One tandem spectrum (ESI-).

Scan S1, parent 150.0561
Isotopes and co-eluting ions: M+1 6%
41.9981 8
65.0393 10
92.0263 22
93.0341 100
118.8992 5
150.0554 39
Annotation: Tentative composition C8H8NO2-. May be an in-source fragment. Confidence 0.81. Eluted at 6.2 min. Collision energy 35.
Annotated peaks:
- 41.9981 = CNO-
- 65.0393 = C5H5- loss of C3H3NO2
- 92.0263 = C6H4O-•
- 93.0341 = C6H5O- loss of C2H3NO
- 150.0554 = C8H8NO2- (precursor)

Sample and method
Organism or sample type: Homo sapiens
MS platform: Thermo Orbitrap Fusion Lumos Tribrid
Run details: method: HILIC negative; material: bone marrow serum; clinical group: leukemia, short-term responder to CD19 CAR T therapy; treatment: CD19 CAR T cell therapy; time: day 28 after CAR T infusion; outcome: Short term responders
Dataset: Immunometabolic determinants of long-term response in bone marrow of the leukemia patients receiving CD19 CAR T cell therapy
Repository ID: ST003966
